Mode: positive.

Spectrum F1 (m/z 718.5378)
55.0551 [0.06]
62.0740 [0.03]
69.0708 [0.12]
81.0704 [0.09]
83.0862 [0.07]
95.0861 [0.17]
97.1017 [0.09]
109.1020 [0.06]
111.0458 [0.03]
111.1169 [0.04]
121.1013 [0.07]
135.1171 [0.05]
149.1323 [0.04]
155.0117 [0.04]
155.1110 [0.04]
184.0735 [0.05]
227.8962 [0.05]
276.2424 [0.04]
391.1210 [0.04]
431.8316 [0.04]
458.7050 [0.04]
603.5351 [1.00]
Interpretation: Ion formula C39H77NO8P+; adduct and structure open. Class: Glycerophospholipids. Retention time: 8.3 min.
Peaks: 135.1171 = C10H15+; 121.1013 = C9H13+; 111.1169 = C8H15+; 109.1020 = C8H13+; 97.1017 = C7H13+; 95.0861 = C7H11+; 83.0862 = C6H11+; 81.0704 = C6H9+; 69.0708 = C5H9+; 55.0551 = C4H7+

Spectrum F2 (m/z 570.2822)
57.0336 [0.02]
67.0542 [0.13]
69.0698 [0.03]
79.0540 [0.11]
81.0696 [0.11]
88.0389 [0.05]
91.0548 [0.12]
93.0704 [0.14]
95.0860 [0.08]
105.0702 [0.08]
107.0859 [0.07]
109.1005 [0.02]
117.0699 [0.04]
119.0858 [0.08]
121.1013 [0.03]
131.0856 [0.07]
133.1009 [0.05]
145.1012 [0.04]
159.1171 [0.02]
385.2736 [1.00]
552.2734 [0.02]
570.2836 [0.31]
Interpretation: C28H44NO9P, [M+H]+: LPS 22:6 or an isomer (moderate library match). Double-bond position and branching are not determined. Retention time: 9.1 min.
Peaks: 570.2836 = precursor; 159.1171 = C12H15+; 145.1012 = C11H13+; 133.1009 = C10H13+; 131.0856 = C10H11+; 121.1013 = C9H13+; 119.0858 = C9H11+; 117.0699 = C9H9+; 107.0859 = C8H11+; 105.0702 = C8H9+; 95.0860 = C7H11+; 93.0704 = C7H9+; 91.0548 = C7H7+

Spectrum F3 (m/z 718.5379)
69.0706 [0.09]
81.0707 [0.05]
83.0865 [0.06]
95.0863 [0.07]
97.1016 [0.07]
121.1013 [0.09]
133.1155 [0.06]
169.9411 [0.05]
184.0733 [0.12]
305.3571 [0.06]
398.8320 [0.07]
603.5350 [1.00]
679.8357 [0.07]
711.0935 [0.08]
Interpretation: Ion formula C39H77NO8P+; adduct and structure open. Class: Glycerophospholipids. Retention time: 7.6 min.
Peaks: 121.1013 = C9H13+; 97.1016 = C7H13+; 95.0863 = C7H11+; 83.0865 = C6H11+; 81.0707 = C6H9+; 69.0706 = C5H9+

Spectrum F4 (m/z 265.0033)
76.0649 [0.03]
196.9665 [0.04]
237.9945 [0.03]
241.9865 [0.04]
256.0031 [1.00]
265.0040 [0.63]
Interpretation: No annotation. Retention time: 6.1 min.

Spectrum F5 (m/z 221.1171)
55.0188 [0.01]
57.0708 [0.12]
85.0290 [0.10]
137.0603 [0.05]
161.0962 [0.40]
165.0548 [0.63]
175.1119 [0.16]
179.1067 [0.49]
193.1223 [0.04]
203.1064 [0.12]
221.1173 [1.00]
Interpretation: Ion formula C13H17O3+; adduct and structure open. Retention time: 8.1 min.
Peaks: 221.1173 = precursor; 193.1223 = C12H17O2+ (CO lost); 179.1067 = C11H15O2+ (C2H2O lost); 175.1119 = C12H15O+ (CH2O2 lost); 165.0548 = C9H9O3+ (C4H8 lost); 161.0962 = C11H13O+ (C2H4O2 lost); 137.0603 = C8H9O2+ (C5H8O lost); 85.0290 = C4H5O2+; 57.0708 = C4H9+

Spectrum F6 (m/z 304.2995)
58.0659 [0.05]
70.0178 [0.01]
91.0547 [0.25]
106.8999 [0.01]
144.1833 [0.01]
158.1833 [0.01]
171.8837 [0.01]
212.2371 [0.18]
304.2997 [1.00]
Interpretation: Benzododecinium, CCCCCCCCCCCC[N+](C)(C)Cc1ccccc1 or a close isomer (C21H38N, [M]+). Retention time: 8.7 min.
Peaks: 304.2997 = precursor; 91.0547 = C7H7+; 58.0659 = C3H8N+
Candidates for C21H38N [M]+, with the chance of each: Benzododecinium, CCCCCCCCCCCC[N+](C)(C)Cc1ccccc1 (0.96); other (0.04)

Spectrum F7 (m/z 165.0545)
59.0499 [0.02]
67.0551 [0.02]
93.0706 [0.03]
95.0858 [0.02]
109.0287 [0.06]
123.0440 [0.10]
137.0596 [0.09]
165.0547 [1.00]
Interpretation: Ion formula C9H9O3+; adduct and structure open. Retention time: 8.3 min.
Peaks: 165.0547 = precursor; 137.0596 = C8H9O2+ (CO lost); 123.0440 = C7H7O2+ (C2H2O lost); 109.0287 = C6H5O2+ (C3H4O lost); 93.0706 = C7H9+ (C2O3 lost); 67.0551 = C5H7+ (C4H2O3 lost)

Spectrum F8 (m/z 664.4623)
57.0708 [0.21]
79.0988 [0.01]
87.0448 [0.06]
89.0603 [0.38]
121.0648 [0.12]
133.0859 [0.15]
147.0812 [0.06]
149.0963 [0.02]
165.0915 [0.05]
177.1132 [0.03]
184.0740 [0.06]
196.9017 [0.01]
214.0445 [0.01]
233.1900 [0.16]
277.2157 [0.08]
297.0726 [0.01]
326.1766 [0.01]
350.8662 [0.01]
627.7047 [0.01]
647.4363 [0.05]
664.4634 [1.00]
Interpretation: C34H66NO11+; most likely C34H62O11 as [M+NH4]+. No structure assigned. Retention time: 9.3 min.
Peaks: 664.4634 = precursor; 233.1900 = C16H25O+; 177.1132 = C8H17O4+; 165.0915 = C10H13O2+; 149.0963 = C10H13O+; 147.0812 = C10H11O+; 133.0859 = C6H13O3+; 121.0648 = C8H9O+; 89.0603 = C4H9O2+; 87.0448 = C4H7O2+; 57.0708 = C4H9+
Candidates for C34H62O11 [M+NH4]+, with the chance of each: Oxtoxynol-10, CC(C)(C)CC(C)(C)c1ccc(OCCOCCOCCOCCOCCOCCOCCOCCOCCOCCO)cc1 (0.48); CCCCCCCCc1ccc(OCCOCCOCCOCCOCCOCCOCCOCCOCCOCCO)cc1 (0.10); other (0.42)

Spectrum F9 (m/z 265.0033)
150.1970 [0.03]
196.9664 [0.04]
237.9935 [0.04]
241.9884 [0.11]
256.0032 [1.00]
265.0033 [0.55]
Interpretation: No annotation. Retention time: 7.0 min.

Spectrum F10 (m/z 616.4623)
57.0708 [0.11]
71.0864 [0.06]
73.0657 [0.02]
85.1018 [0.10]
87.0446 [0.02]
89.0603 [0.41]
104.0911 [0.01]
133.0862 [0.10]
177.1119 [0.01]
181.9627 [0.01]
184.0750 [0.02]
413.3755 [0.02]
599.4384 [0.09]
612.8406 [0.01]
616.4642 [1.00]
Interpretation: C30H66NO11+; most likely C30H62O11 as [M+NH4]+. No structure assigned. Class: Organooxygen compounds. Retention time: 9.1 min.
Peaks: 616.4642 = precursor; 599.4384 = C30H63O11+ (NH3 lost); 133.0862 = C6H13O3+; 89.0603 = C4H9O2+; 87.0446 = C4H7O2+; 85.1018 = C6H13+; 73.0657 = C4H9O+; 71.0864 = C5H11+; 57.0708 = C4H9+
Candidates for C30H62O11 [M+NH4]+, with the chance of each: CCCCCCCCCCOCCOCCOCCOCCOCCOCCOCCOCCOCCOCCO (0.46); other (0.54)

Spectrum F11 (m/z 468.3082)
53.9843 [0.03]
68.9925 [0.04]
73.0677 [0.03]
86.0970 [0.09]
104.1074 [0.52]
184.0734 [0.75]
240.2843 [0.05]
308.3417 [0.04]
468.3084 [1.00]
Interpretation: [M+H]+ of LPC 14:0, C22H46NO7P (rule-based lipid annotation). Retention time: 9.2 min.
Peaks: 468.3084 = precursor; 104.1074 = C5H14NO+; 86.0970 = C5H12N+

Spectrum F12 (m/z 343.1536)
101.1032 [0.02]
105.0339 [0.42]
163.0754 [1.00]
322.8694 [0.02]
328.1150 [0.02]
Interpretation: Ion formula C20H23O5+; adduct and structure open. Class: Benzene and substituted derivatives. Retention time: 8.8 min.
Peaks: 163.0754 = C10H11O2+; 105.0339 = C7H5O+

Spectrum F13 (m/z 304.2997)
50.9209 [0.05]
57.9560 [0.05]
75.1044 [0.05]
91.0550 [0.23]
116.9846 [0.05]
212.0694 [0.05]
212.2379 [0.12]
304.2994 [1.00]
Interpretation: Ion formula C21H38N+; adduct and structure open. Class: Benzene and substituted derivatives. Retention time: 8.1 min.
Peaks: 304.2994 = precursor; 212.2379 = C14H30N+ (C7H8 lost); 91.0550 = C7H7+

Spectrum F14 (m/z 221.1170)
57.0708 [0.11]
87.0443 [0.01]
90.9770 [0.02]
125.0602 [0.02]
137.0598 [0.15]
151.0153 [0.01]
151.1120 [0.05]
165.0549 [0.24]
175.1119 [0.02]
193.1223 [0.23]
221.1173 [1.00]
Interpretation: Ion formula C13H17O3+; adduct and structure open. Retention time: 7.6 min.
Peaks: 221.1173 = precursor; 193.1223 = C12H17O2+ (CO lost); 175.1119 = C12H15O+ (CH2O2 lost); 165.0549 = C9H9O3+ (C4H8 lost); 151.1120 = C10H15O+ (C3H2O2 lost); 137.0598 = C8H9O2+ (C5H8O lost); 125.0602 = C7H9O2+ (C6H8O lost); 87.0443 = C4H7O2+; 57.0708 = C4H9+

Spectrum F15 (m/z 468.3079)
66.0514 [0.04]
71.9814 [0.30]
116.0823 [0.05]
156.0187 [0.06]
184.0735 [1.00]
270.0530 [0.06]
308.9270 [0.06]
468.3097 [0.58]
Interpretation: Ion formula C22H47NO7P+; adduct and structure open. Class: Glycerophospholipids. Retention time: 8.4 min.

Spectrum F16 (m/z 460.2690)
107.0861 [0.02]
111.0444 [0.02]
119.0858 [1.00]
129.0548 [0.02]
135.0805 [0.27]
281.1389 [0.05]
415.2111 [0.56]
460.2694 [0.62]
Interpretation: Unknown. Retention time: 5.6 min.

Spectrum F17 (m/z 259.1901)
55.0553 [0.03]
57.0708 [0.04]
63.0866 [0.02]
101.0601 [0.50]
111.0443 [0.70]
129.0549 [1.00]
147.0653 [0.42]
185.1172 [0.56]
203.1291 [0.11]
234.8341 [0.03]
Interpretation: Neutral formula C14H26O4 ([M+H]+); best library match dibutyladipate, SMILES CCCCOC(=O)CCCCC(=O)OCCCC. Compound class: Fatty Acyls. Retention time: 9.3 min.
Peaks: 203.1291 = C10H19O4+ (C4H8 lost); 185.1172 = C10H17O3+ (C4H10O lost); 147.0653 = C6H11O4+; 129.0549 = C6H9O3+; 111.0443 = C6H7O2+; 101.0601 = C5H9O2+

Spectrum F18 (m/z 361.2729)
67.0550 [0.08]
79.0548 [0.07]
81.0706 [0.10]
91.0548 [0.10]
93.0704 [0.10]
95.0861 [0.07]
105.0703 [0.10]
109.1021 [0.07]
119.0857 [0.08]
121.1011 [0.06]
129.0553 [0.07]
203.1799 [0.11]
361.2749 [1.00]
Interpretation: Ion formula C23H37O3+; adduct and structure open. Retention time: 9.1 min.
Peaks: 361.2749 = precursor; 203.1799 = C15H23+; 129.0553 = C6H9O3+; 121.1011 = C9H13+; 119.0857 = C9H11+; 109.1021 = C8H13+; 105.0703 = C8H9+; 95.0861 = C7H11+; 93.0704 = C7H9+; 91.0548 = C7H7+; 81.0706 = C6H9+; 79.0548 = C6H7+; 67.0550 = C5H7+

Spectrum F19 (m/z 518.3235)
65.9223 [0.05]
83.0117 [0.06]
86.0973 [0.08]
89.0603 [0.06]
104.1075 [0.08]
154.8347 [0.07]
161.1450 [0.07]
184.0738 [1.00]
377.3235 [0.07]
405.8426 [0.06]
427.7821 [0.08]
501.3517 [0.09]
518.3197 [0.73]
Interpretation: Fragments are those of a lysophosphatidylcholine. Mass fits LPC 18:3, C26H48NO7P, as [M+H]+. The chain is known only by its carbons and double bonds. Retention time: 9.2 min.
Peaks: 104.1075 = C5H14NO+; 86.0973 = C5H12N+

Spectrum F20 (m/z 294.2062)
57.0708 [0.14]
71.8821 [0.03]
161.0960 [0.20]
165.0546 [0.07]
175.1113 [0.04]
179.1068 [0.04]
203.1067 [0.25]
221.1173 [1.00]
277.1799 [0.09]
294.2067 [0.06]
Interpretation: Ion formula C17H28NO3+; adduct and structure open. Class: Benzene and substituted derivatives. Retention time: 8.3 min.
Peaks: 294.2067 = precursor; 277.1799 = C17H25O3+ (NH3 lost); 221.1173 = C13H17O3+ (C4H11N lost); 179.1068 = C11H15O2+; 165.0546 = C9H9O3+; 161.0960 = C11H13O+; 57.0708 = C4H9+

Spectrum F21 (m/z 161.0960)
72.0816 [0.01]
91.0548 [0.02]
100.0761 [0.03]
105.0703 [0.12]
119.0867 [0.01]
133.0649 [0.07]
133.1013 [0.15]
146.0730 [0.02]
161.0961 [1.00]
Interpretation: Ion formula C11H13O+; adduct and structure open. Retention time: 8.1 min.
Peaks: 161.0961 = precursor; 146.0730 = C10H10O+•; 133.1013 = C10H13+ (CO lost); 133.0649 = C9H9O+ (C2H4 lost); 119.0867 = C9H11+ (C2H2O lost); 105.0703 = C8H9+ (C3H4O lost); 91.0548 = C7H7+ (C4H6O lost)

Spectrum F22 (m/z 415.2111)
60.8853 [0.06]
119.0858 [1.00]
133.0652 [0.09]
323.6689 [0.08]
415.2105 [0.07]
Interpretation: Ion formula C24H31O6+; adduct and structure open. Retention time: 6.5 min.
Peaks: 415.2105 = precursor; 133.0652 = C9H9O+; 119.0858 = C9H11+
Candidates, with the chance of each: Schizandrin, COc1cc2c(c(OC)c1OC)-c1c(cc(OC)c(OC)c1OC)CC(C)(O)C(C)C2 as [M+H-H2O]+ (0.30); CCc1ccc(C2OC3COC(c4ccc(CC)cc4)OC3C(C(O)CO)O2)cc1 as [M+H]+ (0.10); Dimethyldibenzylidene sorbitol, Cc1ccc(C2OC3COC(c4ccc(C)c(C)c4)OC3C(C(O)CO)O2)cc1C as [M+H]+ (0.05); other (0.55)

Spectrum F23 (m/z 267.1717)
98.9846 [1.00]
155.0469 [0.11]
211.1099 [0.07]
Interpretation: C12H27O4P, seen as [M+H]+; assigned to Tributyl phosphate, CCCCOP(=O)(OCCCC)OCCCC. Class: Organic phosphoric acids and derivatives. Retention time: 9.1 min.
Peaks: 211.1099 = C8H20O4P+ (C4H8 lost); 155.0469 = C4H12O4P+; 98.9846 = H4O4P+
Candidates for C12H27O4P [M+H]+, with the chance of each: Tributyl phosphate, CCCCOP(=O)(OCCCC)OCCCC (0.92); other (0.08)

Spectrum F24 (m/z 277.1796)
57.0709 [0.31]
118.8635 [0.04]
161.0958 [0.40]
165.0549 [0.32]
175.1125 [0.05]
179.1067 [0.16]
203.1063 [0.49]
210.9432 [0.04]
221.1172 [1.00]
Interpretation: Ion formula C17H25O3+; adduct and structure open. Retention time: 8.5 min.
Peaks: 221.1172 = C13H17O3+ (C4H8 lost); 179.1067 = C11H15O2+ (C6H10O lost); 175.1125 = C12H15O+; 165.0549 = C9H9O3+; 161.0958 = C11H13O+; 57.0709 = C4H9+
Candidates for C17H24O3 [M+H]+, with the chance of each: CC(C)(C)C1=CC(=CC(=O)CO)C=C(C(C)(C)C)C1=O (0.10); other (0.90)

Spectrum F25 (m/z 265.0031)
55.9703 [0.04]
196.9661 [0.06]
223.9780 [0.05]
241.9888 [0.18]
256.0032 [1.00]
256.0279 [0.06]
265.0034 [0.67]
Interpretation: Not annotated. Retention time: 5.8 min.

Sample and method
Sample origin: Mus musculus
Mass spectrometer: Q Exactive
Study design: LC-MS/MS data from mouse whole brain lipid extracts and lipid standard mixes were acquired to support FDR-controlled metabolite annotation for imaging mass spectrometry. The runs differ mainly in collision energy and sample type (brain extract vs standard mix).
Extract: chloroform lipid extract, 3x diluted
Genotype: wild type
Material: whole brain
Method: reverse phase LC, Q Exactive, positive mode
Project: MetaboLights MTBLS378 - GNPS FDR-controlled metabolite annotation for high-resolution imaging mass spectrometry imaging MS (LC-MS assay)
Keywords: GNPS Metabolomics MetaboLights
